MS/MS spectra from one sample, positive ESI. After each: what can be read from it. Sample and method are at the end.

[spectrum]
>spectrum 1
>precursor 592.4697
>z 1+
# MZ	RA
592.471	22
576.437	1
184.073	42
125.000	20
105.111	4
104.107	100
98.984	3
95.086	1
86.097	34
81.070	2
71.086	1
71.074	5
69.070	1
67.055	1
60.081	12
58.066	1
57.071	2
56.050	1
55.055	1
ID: [M+H]+ of LPC O-24:1, C32H66NO6P. (p = 0.95). Elutes at 3.4 min.
Fragment ions: 60.081 C3H10N+ | 86.097 C5H12N+ | 104.107 C5H14NO+ | 125.000 C2H6O4P+ | 184.073 C5H15NO4P+ | 592.471 precursor

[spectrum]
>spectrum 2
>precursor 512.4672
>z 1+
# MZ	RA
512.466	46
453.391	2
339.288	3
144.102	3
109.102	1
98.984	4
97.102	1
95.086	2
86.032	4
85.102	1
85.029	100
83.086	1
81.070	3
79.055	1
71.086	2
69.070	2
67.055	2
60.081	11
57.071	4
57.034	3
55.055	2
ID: The ion is C31H62NO4+. (p = 1.00). Elutes at 3.5 min.
Fragment ions: 60.081 C3H10N+ | 85.029 C4H5O2+ | 512.466 precursor

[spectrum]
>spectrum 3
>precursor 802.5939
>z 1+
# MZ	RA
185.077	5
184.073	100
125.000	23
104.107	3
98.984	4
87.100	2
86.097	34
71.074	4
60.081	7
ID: [M+H]+ of PC 36:2;O, C44H84NO9P. (p = 0.93). Elutes at 3.6 min.
Fragment ions: 60.081 C3H10N+ | 86.097 C5H12N+ | 125.000 C2H6O4P+ | 184.073 C5H15NO4P+

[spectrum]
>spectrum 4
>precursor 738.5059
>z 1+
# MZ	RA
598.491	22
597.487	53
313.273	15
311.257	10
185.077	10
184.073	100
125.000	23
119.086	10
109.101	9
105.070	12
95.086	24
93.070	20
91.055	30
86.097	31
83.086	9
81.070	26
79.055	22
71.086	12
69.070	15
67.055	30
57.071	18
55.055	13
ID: The ion is C41H73NO8P+. (p = 0.98). Elutes at 3.7 min.
Fragment ions: 55.055 C4H7+ | 57.071 C4H9+ | 67.055 C5H7+ | 69.070 C5H9+ | 71.086 C5H11+ | 79.055 C6H7+ | 81.070 C6H9+ | 83.086 C6H11+ | 86.097 C5H12N+ | 91.055 C7H7+ | 93.070 C7H9+ | 95.086 C7H11+ | 105.070 C8H9+ | 109.101 C8H13+ | 119.086 C9H11+ | 125.000 C2H6O4P+ | 184.073 C5H15NO4P+

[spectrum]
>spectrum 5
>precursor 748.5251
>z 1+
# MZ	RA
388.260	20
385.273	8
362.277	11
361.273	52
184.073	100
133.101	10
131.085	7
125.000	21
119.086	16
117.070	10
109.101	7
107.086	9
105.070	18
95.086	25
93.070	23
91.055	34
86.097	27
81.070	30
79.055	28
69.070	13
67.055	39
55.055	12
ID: The ion is C43H75NO7P+. (p = 0.99). Elutes at 3.8 min.
Fragment ions: 55.055 C4H7+ | 67.055 C5H7+ | 69.070 C5H9+ | 79.055 C6H7+ | 81.070 C6H9+ | 86.097 C5H12N+ | 91.055 C7H7+ | 93.070 C7H9+ | 95.086 C7H11+ | 105.070 C8H9+ | 107.086 C8H11+ | 109.101 C8H13+ | 117.070 C9H9+ | 119.086 C9H11+ | 125.000 C2H6O4P+ | 131.085 C10H11+ | 133.101 C10H13+ | 184.073 C5H15NO4P+ | 361.273 C23H37O3+ | 388.260 C24H36O4+•

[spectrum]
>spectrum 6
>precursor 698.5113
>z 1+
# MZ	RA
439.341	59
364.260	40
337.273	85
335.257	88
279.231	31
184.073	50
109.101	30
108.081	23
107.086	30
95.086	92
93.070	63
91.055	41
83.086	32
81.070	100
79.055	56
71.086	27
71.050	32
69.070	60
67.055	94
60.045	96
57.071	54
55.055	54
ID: The ion is C39H73NO7P+. Another ion of the same compound would help confirm this. (p = 0.97). Elutes at 3.8 min.
Fragment ions: 55.055 C4H7+ | 57.071 C4H9+ | 60.045 C2H6NO+ | 67.055 C5H7+ | 69.070 C5H9+ | 71.050 C4H7O+ | 71.086 C5H11+ | 79.055 C6H7+ | 81.070 C6H9+ | 83.086 C6H11+ | 91.055 C7H7+ | 93.070 C7H9+ | 95.086 C7H11+ | 107.086 C8H11+ | 108.081 C7H10N+ | 109.101 C8H13+ | 184.073 C5H15NO4P+ | 337.273 C21H37O3+

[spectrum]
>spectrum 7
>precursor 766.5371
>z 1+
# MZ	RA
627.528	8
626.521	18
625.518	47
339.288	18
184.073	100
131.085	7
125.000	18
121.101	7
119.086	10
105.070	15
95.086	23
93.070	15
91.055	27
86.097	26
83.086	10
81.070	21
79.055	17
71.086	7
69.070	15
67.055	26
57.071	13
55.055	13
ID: The ion is C41H78NNaO8P+. Another ion of the same compound would help confirm this. (p = 0.93). Elutes at 3.9 min.
Fragment ions: 55.055 C4H7+ | 57.071 C4H9+ | 67.055 C5H7+ | 69.070 C5H9+ | 71.086 C5H11+ | 79.055 C6H7+ | 81.070 C6H9+ | 83.086 C6H11+ | 86.097 C5H12N+ | 91.055 C7H7+ | 93.070 C7H9+ | 95.086 C7H11+ | 105.070 C8H9+ | 119.086 C9H11+ | 121.101 C9H13+ | 131.085 C10H11+ | 339.288 C19H40NaO3+ | 625.518 C39H70NaO4+

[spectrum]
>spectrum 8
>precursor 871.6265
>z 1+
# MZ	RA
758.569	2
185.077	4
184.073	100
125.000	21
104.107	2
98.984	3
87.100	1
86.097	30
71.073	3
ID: Unknown. Elutes at 3.9 min.

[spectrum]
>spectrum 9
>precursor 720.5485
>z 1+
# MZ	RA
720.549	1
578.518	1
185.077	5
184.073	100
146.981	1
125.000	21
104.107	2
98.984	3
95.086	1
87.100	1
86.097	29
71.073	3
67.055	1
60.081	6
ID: The ion is C39H79NO8P+. (p = 1.00). Elutes at 3.9 min.
Fragment ions: 60.081 C3H10N+ | 86.097 C5H12N+ | 125.000 C2H6O4P+ | 184.073 C5H15NO4P+ | 720.549 precursor

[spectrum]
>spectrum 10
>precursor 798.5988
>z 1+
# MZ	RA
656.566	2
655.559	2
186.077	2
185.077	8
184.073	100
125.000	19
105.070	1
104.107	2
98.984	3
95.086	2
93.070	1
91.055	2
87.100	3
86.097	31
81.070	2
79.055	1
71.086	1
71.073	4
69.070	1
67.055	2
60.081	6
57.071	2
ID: The ion is C45H85NO8P+. (p = 0.98). Elutes at 4.2 min.
Fragment ions: 60.081 C3H10N+ | 86.097 C5H12N+ | 125.000 C2H6O4P+ | 184.073 C5H15NO4P+

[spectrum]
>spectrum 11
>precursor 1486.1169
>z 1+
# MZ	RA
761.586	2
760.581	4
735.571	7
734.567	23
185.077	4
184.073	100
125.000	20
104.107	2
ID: Unassigned. Elutes at 4.2 min.

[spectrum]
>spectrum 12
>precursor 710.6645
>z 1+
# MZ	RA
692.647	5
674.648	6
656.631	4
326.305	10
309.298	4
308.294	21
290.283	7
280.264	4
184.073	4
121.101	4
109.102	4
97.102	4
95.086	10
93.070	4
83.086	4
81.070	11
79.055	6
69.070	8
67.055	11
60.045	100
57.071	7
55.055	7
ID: The ion is C44H88NO5+. (p = 0.97). Elutes at 4.4 min.
Fragment ions: 55.055 C4H7+ | 57.071 C4H9+ | 60.045 C2H6NO+ | 67.055 C5H7+ | 69.070 C5H9+ | 79.055 C6H7+ | 81.070 C6H9+ | 83.086 C6H11+ | 93.070 C7H9+ | 95.086 C7H11+ | 97.102 C7H13+ | 109.102 C8H13+ | 280.264 C18H34NO+ | 308.294 C20H38NO+ | 326.305 C20H40NO2+ | 674.648 C44H84NO3+

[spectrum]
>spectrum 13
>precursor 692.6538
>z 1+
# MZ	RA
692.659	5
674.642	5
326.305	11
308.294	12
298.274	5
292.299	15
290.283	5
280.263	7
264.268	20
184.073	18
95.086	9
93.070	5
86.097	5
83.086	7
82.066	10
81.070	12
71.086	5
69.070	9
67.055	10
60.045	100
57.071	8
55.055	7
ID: Best ion formula, uncertain: C44H86NO4+. Another ion of the same compound would help confirm this. (p = 0.77). Elutes at 4.6 min.
Fragment ions: 55.055 C4H7+ | 57.071 C4H9+ | 60.045 C2H6NO+ | 67.055 C5H7+ | 69.070 C5H9+ | 71.086 C5H11+ | 81.070 C6H9+ | 82.066 C5H8N+ | 83.086 C6H11+ | 86.097 C5H12N+ | 93.070 C7H9+ | 95.086 C7H11+ | 184.073 C9H12O4+• | 280.263 C18H34NO+ | 292.299 C20H38N+ | 298.274 C18H36NO2+ | 326.305 C20H40NO2+ | 692.659 precursor

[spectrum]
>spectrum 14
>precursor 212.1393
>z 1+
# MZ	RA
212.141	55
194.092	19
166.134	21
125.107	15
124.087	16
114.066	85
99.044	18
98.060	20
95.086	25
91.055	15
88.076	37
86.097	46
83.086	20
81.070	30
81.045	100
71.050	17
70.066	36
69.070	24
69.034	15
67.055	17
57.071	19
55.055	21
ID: Best ion formula, uncertain: C10H18N3O2+. (p = 0.78). Elutes at 5.3 min.
Fragment ions: 55.055 C4H7+ | 57.071 C4H9+ | 67.055 C5H7+ | 69.034 C4H5O+ | 69.070 C5H9+ | 70.066 C4H8N+ | 71.050 C4H7O+ | 81.045 C4H5N2+ | 81.070 C6H9+ | 83.086 C6H11+ | 86.097 C5H12N+ | 88.076 C4H10NO+ | 91.055 C7H7+ | 95.086 C7H11+ | 98.060 C5H8NO+ | 99.044 C5H7O2+ | 114.066 C4H8N3O+ | 124.087 C6H10N3+ | 125.107 C7H13N2+ | 166.134 C9H16N3+ | 212.141 precursor
Ranked candidates for C10H17N3O2 [M+H]+: 2-(1H-imidazol-5-ylmethylamino)-4-methylpentanoic acid, CC(C)CC(NCc1cnc[nH]1)C(=O)O (0.07) | CCC(C)C(NCc1cnc[nH]1)C(=O)O (in silico) (0.03) | none of these (0.90)

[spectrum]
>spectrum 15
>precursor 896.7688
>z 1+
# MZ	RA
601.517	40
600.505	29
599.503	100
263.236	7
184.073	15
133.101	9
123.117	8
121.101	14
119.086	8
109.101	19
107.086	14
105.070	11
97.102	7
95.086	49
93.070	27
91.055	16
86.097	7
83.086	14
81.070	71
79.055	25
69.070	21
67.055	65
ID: Level 3: TG 54:6 | C57H98O6 | [M+NH4]+. Elutes at 5.4 min.
Fragment ions: 67.055 C5H7+ | 69.070 C5H9+ | 79.055 C6H7+ | 81.070 C6H9+ | 83.086 C6H11+ | 91.055 C7H7+ | 93.070 C7H9+ | 95.086 C7H11+ | 97.102 C7H13+ | 105.070 C8H9+ | 107.086 C8H11+ | 109.101 C8H13+ | 119.086 C9H11+ | 121.101 C9H13+ | 123.117 C9H15+ | 133.101 C10H13+ | 599.503 C39H67O4+

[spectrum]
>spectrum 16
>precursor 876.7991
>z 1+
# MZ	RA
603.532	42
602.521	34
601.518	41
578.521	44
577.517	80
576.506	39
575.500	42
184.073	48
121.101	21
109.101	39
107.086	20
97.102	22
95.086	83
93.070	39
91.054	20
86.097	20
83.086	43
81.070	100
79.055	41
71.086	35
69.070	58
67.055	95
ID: Formula only (level 4): ion C55H106NO6+; adduct uncertain. Elutes at 5.4 min.
Fragment ions: 67.055 C5H7+ | 69.070 C5H9+ | 71.086 C5H11+ | 79.055 C6H7+ | 81.070 C6H9+ | 83.086 C6H11+ | 86.097 C5H12N+ | 91.054 C7H7+ | 93.070 C7H9+ | 95.086 C7H11+ | 97.102 C7H13+ | 107.086 C8H11+ | 109.101 C8H13+ | 121.101 C9H13+ | 184.073 C9H12O4+•

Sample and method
Species: Mus musculus
MS platform: Q Exactive Plus
Sample metadata: material: oesophagus; method: C8 column, positive mode, Q Exactive Plus; treatment: uninfected, no treatment; time: 17 days after infection; health: healthy; strain: C3H/HeJ
Data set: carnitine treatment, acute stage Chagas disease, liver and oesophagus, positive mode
